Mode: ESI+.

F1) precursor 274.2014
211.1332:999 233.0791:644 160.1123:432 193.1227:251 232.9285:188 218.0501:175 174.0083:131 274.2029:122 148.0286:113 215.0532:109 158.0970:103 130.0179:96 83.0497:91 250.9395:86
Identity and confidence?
Ion formula C14H28NO4+; adduct and structure open. Retention 2.6 min.
Fragment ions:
  83.0497 C5H7O+
  158.0970 C11H12N+
  160.1123 C11H14N+
  193.1227 C12H17O2+
  211.1332 C12H19O3+
  274.2029 precursor

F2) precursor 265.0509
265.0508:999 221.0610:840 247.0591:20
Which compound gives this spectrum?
C11H14NaO4S+; most likely C11H14O4S as [M+Na]+. No structure assigned. Another ion of the same compound would help confirm this. Retention 2.6 min.
Fragment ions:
  221.0610 C10H14NaO2S+
  265.0508 precursor

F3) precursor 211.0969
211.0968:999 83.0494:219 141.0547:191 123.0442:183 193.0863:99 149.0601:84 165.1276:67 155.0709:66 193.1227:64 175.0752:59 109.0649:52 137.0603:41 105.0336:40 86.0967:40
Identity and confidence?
Best formula C11H14O4 as [M+H]+; not identified further. Retention 2.7 min.
Fragment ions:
  83.0494 C5H7O+
  105.0336 C7H5O+
  109.0649 C7H9O+
  123.0442 C7H7O2+
  137.0603 C8H9O2+
  141.0547 C7H9O3+
  149.0601 C9H9O2+
  155.0709 C8H11O3+
  175.0752 C11H11O2+
  193.0863 C11H13O3+
  211.0968 precursor

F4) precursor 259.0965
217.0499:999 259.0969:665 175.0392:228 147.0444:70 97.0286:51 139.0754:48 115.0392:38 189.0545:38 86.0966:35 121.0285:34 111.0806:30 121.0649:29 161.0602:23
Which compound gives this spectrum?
Ion formula C15H15O4+; adduct and structure open. Retention 2.7 min.
Fragment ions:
  97.0286 C5H5O2+
  139.0754 C8H11O2+
  147.0444 C9H7O2+
  175.0392 C10H7O3+
  217.0499 C12H9O4+
  259.0969 precursor

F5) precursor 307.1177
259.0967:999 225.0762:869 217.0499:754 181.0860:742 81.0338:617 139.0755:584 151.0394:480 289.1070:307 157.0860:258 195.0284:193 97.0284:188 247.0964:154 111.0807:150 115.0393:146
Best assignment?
Ion formula C16H19O6+; adduct and structure open. Retention 2.7 min.
Fragment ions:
  81.0338 C5H5O+
  97.0284 C5H5O2+
  111.0807 C7H11O+
  115.0393 C5H7O3+
  139.0755 C8H11O2+
  151.0394 C8H7O3+
  157.0860 C8H13O3+
  181.0860 C10H13O3+
  195.0284 C9H7O5+
  217.0499 C12H9O4+
  225.0762 C11H13O5+
  247.0964 C14H15O4+
  259.0967 C15H15O4+
  289.1070 C16H17O5+

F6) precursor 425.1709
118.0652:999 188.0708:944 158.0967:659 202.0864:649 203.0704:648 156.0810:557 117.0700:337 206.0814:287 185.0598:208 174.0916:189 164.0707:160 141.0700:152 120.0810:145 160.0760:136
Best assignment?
Ion formula C23H25N2O6+; adduct and structure open. Likely class: Carboxylic acids and derivatives. Retention 2.7 min.
Fragment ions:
  117.0700 C9H9+
  118.0652 C8H8N+
  120.0810 C8H10N+
  141.0700 C11H9+
  156.0810 C11H10N+
  158.0967 C11H12N+
  160.0760 C10H10NO+
  164.0707 C9H10NO2+
  174.0916 C11H12NO+
  185.0598 C12H9O2+
  188.0708 C11H10NO2+
  202.0864 C12H12NO2+
  203.0704 C12H11O3+
  206.0814 C11H12NO3+

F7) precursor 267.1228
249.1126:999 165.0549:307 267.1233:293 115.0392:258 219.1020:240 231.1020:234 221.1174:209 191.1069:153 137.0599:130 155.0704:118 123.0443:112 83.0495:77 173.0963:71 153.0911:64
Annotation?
C14H19O5+; most likely C14H18O5 as [M+H]+. No structure assigned. Retention 2.7 min.
Possible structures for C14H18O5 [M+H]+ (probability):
  CC1(C)CC(=O)C2=C(C1)OC1(O)CC2C2COC1O2, p=11%
  CCC1(C)C(=O)C=C2C(C)=C(CO)OCC2(O)C1=O (in silico), p=8%
  other, p=81%
Fragment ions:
  83.0495 C5H7O+
  115.0392 C5H7O3+
  123.0443 C7H7O2+
  137.0599 C8H9O2+
  153.0911 C9H13O2+
  155.0704 C8H11O3+
  165.0549 C9H9O3+
  173.0963 C12H13O+
  191.1069 C12H15O2+
  219.1020 C13H15O3+
  221.1174 C13H17O3+
  231.1020 C14H15O3+
  249.1126 C14H17O4+
  267.1233 precursor

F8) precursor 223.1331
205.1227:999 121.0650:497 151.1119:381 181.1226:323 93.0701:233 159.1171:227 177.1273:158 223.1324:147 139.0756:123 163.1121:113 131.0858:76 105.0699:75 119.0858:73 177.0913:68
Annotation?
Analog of Terrecyclic Acid (C=C1C(=O)CC2C3CCC(C(=O)O)C12CC3(C)C); mass difference -26.0157, -C2H2. Likely C13H18O3, observed as [M+H]+. Likely change: C2H2 fewer. The scaffold is a hypothesis. Retention 2.7 min.
Fragment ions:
  93.0701 C7H9+
  105.0699 C8H9+
  119.0858 C9H11+
  121.0650 C8H9O+
  131.0858 C10H11+
  139.0756 C8H11O2+
  151.1119 C10H15O+
  159.1171 C12H15+
  163.1121 C11H15O+
  177.0913 C11H13O2+
  177.1273 C12H17O+
  181.1226 C11H17O2+
  205.1227 C13H17O2+
  223.1324 precursor

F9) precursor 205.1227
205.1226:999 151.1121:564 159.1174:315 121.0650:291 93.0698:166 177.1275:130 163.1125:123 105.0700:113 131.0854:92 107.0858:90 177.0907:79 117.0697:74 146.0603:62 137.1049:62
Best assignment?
Ion formula C13H17O2+; adduct and structure open. Retention 2.8 min.
Fragment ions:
  93.0698 C7H9+
  105.0700 C8H9+
  107.0858 C8H11+
  117.0697 C9H9+
  121.0650 C8H9O+
  131.0854 C10H11+
  151.1121 C10H15O+
  159.1174 C12H15+
  163.1125 C11H15O+
  177.0907 C11H13O2+
  177.1275 C12H17O+
  205.1226 precursor

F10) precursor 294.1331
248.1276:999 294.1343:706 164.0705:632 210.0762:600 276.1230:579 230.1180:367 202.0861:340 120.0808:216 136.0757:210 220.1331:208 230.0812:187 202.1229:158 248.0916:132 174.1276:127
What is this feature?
C15H20NO5+; most likely C15H19NO5 as [M+H]+. No structure assigned. Retention 2.8 min.
Fragment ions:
  120.0808 C8H10N+
  136.0757 C8H10NO+
  164.0705 C9H10NO2+
  174.1276 C12H16N+
  202.0861 C12H12NO2+
  202.1229 C13H16NO+
  210.0762 C10H12NO4+
  220.1331 C13H18NO2+
  230.0812 C13H12NO3+
  230.1180 C14H16NO2+
  248.0916 C13H14NO4+
  248.1276 C14H18NO3+
  276.1230 C15H18NO4+
  294.1343 precursor

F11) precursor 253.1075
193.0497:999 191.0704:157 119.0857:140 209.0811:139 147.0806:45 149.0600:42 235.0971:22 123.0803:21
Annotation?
C13H17O5+; most likely C13H16O5 as [M+H]+. No structure assigned. Likely class: Organooxygen compounds. Retention 2.8 min.
Possible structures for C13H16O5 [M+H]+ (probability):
  4-(3-hydroxybutanoyl)-3-methoxy-5-methylbenzoic acid, COc1cc(C(=O)O)cc(C)c1C(=O)CC(C)O, p=50%
  Pyrenochaetic acid E, COc1cc(C(=O)O)cc(C)c1C(=O)CCCO, p=3%
  other, p=47%
Fragment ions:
  119.0857 C9H11+
  147.0806 C10H11O+
  149.0600 C9H9O2+
  191.0704 C11H11O3+
  193.0497 C10H9O4+
  209.0811 C11H13O4+

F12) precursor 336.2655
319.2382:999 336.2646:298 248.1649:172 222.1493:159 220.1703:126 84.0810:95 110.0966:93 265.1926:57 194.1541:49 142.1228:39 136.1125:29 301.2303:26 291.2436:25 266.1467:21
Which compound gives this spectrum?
C19H34N3O2+; most likely C19H33N3O2 as [M+H]+. No structure assigned. Retention 2.8 min.
Fragment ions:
  84.0810 C5H10N+
  110.0966 C7H12N+
  194.1541 C12H20NO+
  220.1703 C14H22NO+
  222.1493 C13H20NO2+
  248.1649 C15H22NO2+
  319.2382 C19H31N2O2+
  336.2646 precursor

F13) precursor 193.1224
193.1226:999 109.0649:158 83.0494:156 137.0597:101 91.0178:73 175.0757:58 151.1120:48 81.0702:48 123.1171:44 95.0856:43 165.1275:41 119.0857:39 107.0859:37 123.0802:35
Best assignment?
Ion formula C12H17O2+; adduct and structure open. Retention 2.9 min.
Fragment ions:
  81.0702 C6H9+
  83.0494 C5H7O+
  95.0856 C7H11+
  107.0859 C8H11+
  109.0649 C7H9O+
  119.0857 C9H11+
  123.0802 C8H11O+
  123.1171 C9H15+
  137.0597 C8H9O2+
  151.1120 C10H15O+
  165.1275 C11H17O+
  193.1226 precursor

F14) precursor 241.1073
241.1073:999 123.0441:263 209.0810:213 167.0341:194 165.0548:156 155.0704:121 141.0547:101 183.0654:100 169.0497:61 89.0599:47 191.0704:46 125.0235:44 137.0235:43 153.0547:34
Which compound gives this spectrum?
C12H17O5+; most likely C12H16O5 as [M+H]+. No structure assigned. Retention 2.9 min.
Possible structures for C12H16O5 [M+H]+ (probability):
  Pyrenocine E, COc1cc(=O)oc(C)c1C(=O)CC(C)OC, p=10%
  5-methoxycochlione B, COC1C2=C(OC(C)(C)CC2=O)C2OC2C1O, p=6%
  other, p=84%
Fragment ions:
  89.0599 C4H9O2+
  123.0441 C7H7O2+
  125.0235 C6H5O3+
  137.0235 C7H5O3+
  141.0547 C7H9O3+
  153.0547 C8H9O3+
  155.0704 C8H11O3+
  165.0548 C9H9O3+
  167.0341 C8H7O4+
  169.0497 C8H9O4+
  183.0654 C9H11O4+
  191.0704 C11H11O3+
  209.0810 C11H13O4+
  241.1073 precursor

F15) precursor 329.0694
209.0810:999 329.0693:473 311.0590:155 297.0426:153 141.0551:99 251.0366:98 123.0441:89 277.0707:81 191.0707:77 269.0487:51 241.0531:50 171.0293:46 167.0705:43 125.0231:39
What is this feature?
Ion formula C14H17O7S+; adduct and structure open. Retention 3.0 min.
Fragment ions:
  123.0441 C7H7O2+
  141.0551 C7H9O3+
  167.0705 C9H11O3+
  171.0293 C7H7O5+
  191.0707 C11H11O3+
  209.0810 C11H13O4+
  241.0531 C11H13O4S+
  251.0366 C12H11O4S+
  269.0487 C12H13O5S+
  277.0707 C14H13O6+
  297.0426 C13H13O6S+
  311.0590 C14H15O6S+
  329.0693 precursor

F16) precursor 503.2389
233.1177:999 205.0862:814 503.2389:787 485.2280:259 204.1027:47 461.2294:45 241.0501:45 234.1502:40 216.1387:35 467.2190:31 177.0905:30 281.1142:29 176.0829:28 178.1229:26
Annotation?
Tentative composition C26H35N2O8+. Retention 3.0 min.
Fragment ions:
  204.1027 C12H14NO2+
  205.0862 C12H13O3+
  233.1177 C14H17O3+
  241.0501 C14H9O4+
  461.2294 C24H33N2O7+
  485.2280 C26H33N2O7+
  503.2389 precursor

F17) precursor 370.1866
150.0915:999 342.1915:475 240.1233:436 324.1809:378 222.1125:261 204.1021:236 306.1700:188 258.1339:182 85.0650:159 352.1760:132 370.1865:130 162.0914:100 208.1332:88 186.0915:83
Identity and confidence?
C18H28NO7+; most likely C18H27NO7 as [M+H]+. No structure assigned. Retention 3.0 min.
Fragment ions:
  85.0650 C5H9O+
  150.0915 C9H12NO+
  162.0914 C10H12NO+
  186.0915 C12H12NO+
  204.1021 C12H14NO2+
  208.1332 C12H18NO2+
  222.1125 C12H16NO3+
  240.1233 C12H18NO4+
  258.1339 C12H20NO5+
  306.1700 C17H24NO4+
  324.1809 C17H26NO5+
  342.1915 C17H28NO6+
  352.1760 C18H26NO6+
  370.1865 precursor

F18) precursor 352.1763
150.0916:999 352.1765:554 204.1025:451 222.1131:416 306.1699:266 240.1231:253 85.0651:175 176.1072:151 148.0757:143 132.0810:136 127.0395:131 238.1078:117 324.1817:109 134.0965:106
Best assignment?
C18H26NO6+; most likely C18H25NO6 as [M+H]+. No structure assigned. Retention 3.0 min.
Fragment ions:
  85.0651 C5H9O+
  127.0395 C6H7O3+
  132.0810 C9H10N+
  134.0965 C9H12N+
  148.0757 C9H10NO+
  150.0916 C9H12NO+
  176.1072 C11H14NO+
  204.1025 C12H14NO2+
  222.1131 C12H16NO3+
  238.1078 C12H16NO4+
  240.1231 C12H18NO4+
  306.1699 C17H24NO4+
  324.1817 C17H26NO5+
  352.1765 precursor

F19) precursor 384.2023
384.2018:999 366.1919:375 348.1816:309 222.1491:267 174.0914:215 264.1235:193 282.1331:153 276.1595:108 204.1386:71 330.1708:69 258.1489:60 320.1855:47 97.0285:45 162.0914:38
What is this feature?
C19H30NO7+; most likely C19H29NO7 as [M+H]+. No structure assigned. Retention 3.0 min.
Fragment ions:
  97.0285 C5H5O2+
  162.0914 C10H12NO+
  174.0914 C11H12NO+
  204.1386 C13H18NO+
  222.1491 C13H20NO2+
  258.1489 C16H20NO2+
  264.1235 C14H18NO4+
  276.1595 C16H22NO3+
  282.1331 C14H20NO5+
  320.1855 C18H26NO4+
  330.1708 C19H24NO4+
  348.1816 C19H26NO5+
  366.1919 C19H28NO6+
  384.2018 precursor

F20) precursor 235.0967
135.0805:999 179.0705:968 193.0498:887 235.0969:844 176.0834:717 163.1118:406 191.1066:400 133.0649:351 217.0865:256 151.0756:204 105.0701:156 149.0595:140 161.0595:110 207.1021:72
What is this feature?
Ion formula C13H15O4+; adduct and structure open. Retention 3.0 min.
Fragment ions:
  105.0701 C8H9+
  133.0649 C9H9O+
  135.0805 C9H11O+
  149.0595 C9H9O2+
  151.0756 C9H11O2+
  161.0595 C10H9O2+
  163.1118 C11H15O+
  176.0834 C11H12O2+•
  179.0705 C10H11O3+
  191.1066 C12H15O2+
  193.0498 C10H9O4+
  207.1021 C12H15O3+
  217.0865 C13H13O3+
  235.0969 precursor

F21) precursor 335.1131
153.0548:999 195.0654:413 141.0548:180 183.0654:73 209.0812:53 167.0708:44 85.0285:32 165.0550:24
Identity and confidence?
C17H19O7+; most likely C17H18O7 as [M+H]+. No structure assigned. Retention 3.0 min.
Fragment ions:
  141.0548 C7H9O3+
  153.0548 C8H9O3+
  167.0708 C9H11O3+
  183.0654 C9H11O4+
  195.0654 C10H11O4+
  209.0812 C11H13O4+

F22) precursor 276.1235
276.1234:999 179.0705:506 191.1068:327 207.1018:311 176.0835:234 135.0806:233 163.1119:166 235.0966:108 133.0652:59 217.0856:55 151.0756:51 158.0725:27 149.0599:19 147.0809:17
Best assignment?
Ion formula C15H18NO4+; adduct and structure open. Retention 3.0 min.
Fragment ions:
  133.0652 C9H9O+
  135.0806 C9H11O+
  151.0756 C9H11O2+
  163.1119 C11H15O+
  176.0835 C11H12O2+•
  179.0705 C10H11O3+
  191.1068 C12H15O2+
  207.1018 C12H15O3+
  217.0856 C13H13O3+
  235.0966 C13H15O4+
  276.1234 precursor

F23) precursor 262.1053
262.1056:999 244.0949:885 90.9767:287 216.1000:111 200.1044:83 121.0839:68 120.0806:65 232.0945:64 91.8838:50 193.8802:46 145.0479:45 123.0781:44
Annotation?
C12H17NNaO4+; most likely C12H17NO4 as [M+Na]+. No structure assigned. Retention 3.0 min.
Possible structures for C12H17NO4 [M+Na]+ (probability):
  1-(5-carboxypentyl)pyrraline, O=Cc1ccc(CO)n1CCCCCC(=O)O, p=5%
  CC(NC(Cc1ccccc1)C(=O)O)C(O)O, p=5%
  other, p=90%
Fragment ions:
  120.0806 C8H10N+
  123.0781 C6H12NaO+
  145.0479 C4H10NaO4+
  200.1044 C11H15NNaO+
  216.1000 C11H15NNaO2+
  232.0945 C11H15NNaO3+
  244.0949 C12H15NNaO3+
  262.1056 precursor

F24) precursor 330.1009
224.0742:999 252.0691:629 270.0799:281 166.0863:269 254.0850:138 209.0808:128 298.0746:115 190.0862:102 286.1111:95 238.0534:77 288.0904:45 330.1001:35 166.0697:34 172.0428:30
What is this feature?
C14H20NO6S+; most likely C14H19NO6S as [M+H]+. No structure assigned. Likely class: Carboxylic acids and derivatives. Retention 3.0 min.
Fragment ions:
  166.0863 C9H12NO2+
  190.0862 C11H12NO2+
  209.0808 C11H13O4+
  224.0742 C11H14NO2S+
  238.0534 C11H12NO3S+
  252.0691 C12H14NO3S+
  254.0850 C12H16NO3S+
  270.0799 C12H16NO4S+
  286.1111 C13H20NO4S+
  288.0904 C12H18NO5S+
  298.0746 C13H16NO5S+
  330.1001 precursor

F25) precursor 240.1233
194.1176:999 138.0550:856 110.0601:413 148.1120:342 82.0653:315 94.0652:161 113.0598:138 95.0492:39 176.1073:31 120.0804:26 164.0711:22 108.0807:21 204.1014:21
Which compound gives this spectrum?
C12H18NO4+; most likely C12H17NO4 as [M+H]+. No structure assigned. Retention 3.1 min.
Fragment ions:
  82.0653 C5H8N+
  94.0652 C6H8N+
  110.0601 C6H8NO+
  113.0598 C6H9O2+
  138.0550 C7H8NO2+
  148.1120 C10H14N+
  194.1176 C11H16NO2+

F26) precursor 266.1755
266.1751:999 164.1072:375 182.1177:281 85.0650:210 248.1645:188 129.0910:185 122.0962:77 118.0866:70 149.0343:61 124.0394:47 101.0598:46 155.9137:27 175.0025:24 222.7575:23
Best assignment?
Ion formula C15H24NO3+; adduct and structure open. Retention 3.1 min.
Fragment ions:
  85.0650 C5H9O+
  101.0598 C5H9O2+
  118.0866 C5H12NO2+
  122.0962 C8H12N+
  124.0394 C6H6NO2+
  129.0910 C7H13O2+
  164.1072 C10H14NO+
  182.1177 C10H16NO2+
  248.1645 C15H22NO2+
  266.1751 precursor

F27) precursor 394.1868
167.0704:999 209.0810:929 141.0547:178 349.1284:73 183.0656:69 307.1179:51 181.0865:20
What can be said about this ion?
Tentative composition C20H28NO7+. Retention 3.1 min.
Fragment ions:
  141.0547 C7H9O3+
  167.0704 C9H11O3+
  183.0656 C9H11O4+
  209.0810 C11H13O4+
  307.1179 C16H19O6+
  349.1284 C18H21O7+

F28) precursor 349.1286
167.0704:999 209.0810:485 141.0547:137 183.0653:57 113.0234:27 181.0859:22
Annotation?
Ion formula C18H21O7+; adduct and structure open. Retention 3.1 min.
Fragment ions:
  141.0547 C7H9O3+
  167.0704 C9H11O3+
  183.0653 C9H11O4+
  209.0810 C11H13O4+

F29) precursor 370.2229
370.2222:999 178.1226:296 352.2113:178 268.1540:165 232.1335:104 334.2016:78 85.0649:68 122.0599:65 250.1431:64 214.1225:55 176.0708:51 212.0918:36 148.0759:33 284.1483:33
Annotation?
Tentative composition C19H32NO6+. Retention 3.2 min.
Fragment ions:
  85.0649 C5H9O+
  122.0599 C7H8NO+
  148.0759 C9H10NO+
  176.0708 C10H10NO2+
  178.1226 C11H16NO+
  212.0918 C10H14NO4+
  250.1431 C14H20NO3+
  268.1540 C14H22NO4+
  334.2016 C19H28NO4+
  352.2113 C19H30NO5+
  370.2222 precursor

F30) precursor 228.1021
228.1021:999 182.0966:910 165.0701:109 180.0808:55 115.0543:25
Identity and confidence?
Ion formula C14H14NO2+; adduct and structure open. Retention 3.2 min.
Fragment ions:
  165.0701 C13H9+
  180.0808 C13H10N+
  182.0966 C13H12N+
  228.1021 precursor

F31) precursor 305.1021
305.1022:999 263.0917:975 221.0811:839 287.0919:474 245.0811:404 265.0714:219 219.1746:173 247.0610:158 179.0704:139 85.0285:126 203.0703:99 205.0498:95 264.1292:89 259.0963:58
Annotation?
C16H17O6+; most likely C16H16O6 as [M+H]+. No structure assigned. Retention 3.2 min.
Fragment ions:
  85.0285 C4H5O2+
  179.0704 C10H11O3+
  203.0703 C12H11O3+
  205.0498 C11H9O4+
  221.0811 C12H13O4+
  245.0811 C14H13O4+
  247.0610 C13H11O5+
  259.0963 C15H15O4+
  263.0917 C14H15O5+
  265.0714 C13H13O6+
  287.0919 C16H15O5+
  305.1022 precursor

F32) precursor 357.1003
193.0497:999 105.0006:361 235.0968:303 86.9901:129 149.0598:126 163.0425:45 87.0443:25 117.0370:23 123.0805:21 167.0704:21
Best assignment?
C16H21O7S+; most likely C16H20O7S as [M+H]+. No structure assigned. Likely class: Organooxygen compounds. Retention 3.2 min.
Possible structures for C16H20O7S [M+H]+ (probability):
  COc1cc(C(=O)O)cc(C)c1C(=O)CC(C)SCC(O)C(=O)O (in silico), p=16%
  COc1cc(O)c(CCSCC(O)C(=O)O)c2c1C(=O)CC(C)O2, p=4%
  other, p=80%
Fragment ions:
  86.9901 C3H3OS+
  105.0006 C3H5O2S+
  149.0598 C9H9O2+
  163.0425 C6H11O3S+
  193.0497 C10H9O4+
  235.0968 C13H15O4+

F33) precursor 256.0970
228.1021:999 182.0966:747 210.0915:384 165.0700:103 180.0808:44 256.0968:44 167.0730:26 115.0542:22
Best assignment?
C15H14NO3+; most likely C15H13NO3 as [M+H]+. No structure assigned. Retention 3.2 min.
Possible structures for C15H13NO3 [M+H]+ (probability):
  O=Cc1ccc2n1C(Cc1ccccc1)C(=O)OC2, p=31%
  other, p=69%
Fragment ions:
  165.0700 C13H9+
  180.0808 C13H10N+
  182.0966 C13H12N+
  210.0915 C14H12NO+
  228.1021 C14H14NO2+
  256.0968 precursor

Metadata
Organism or sample type: Bacillus subtilis
Mass spectrometer: Q Exactive
Study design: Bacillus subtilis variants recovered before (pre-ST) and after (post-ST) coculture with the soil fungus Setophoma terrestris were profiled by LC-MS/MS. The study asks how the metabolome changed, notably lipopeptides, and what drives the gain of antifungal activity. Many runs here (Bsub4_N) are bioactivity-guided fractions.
Data set: Bacillus-Fungus interaction IV
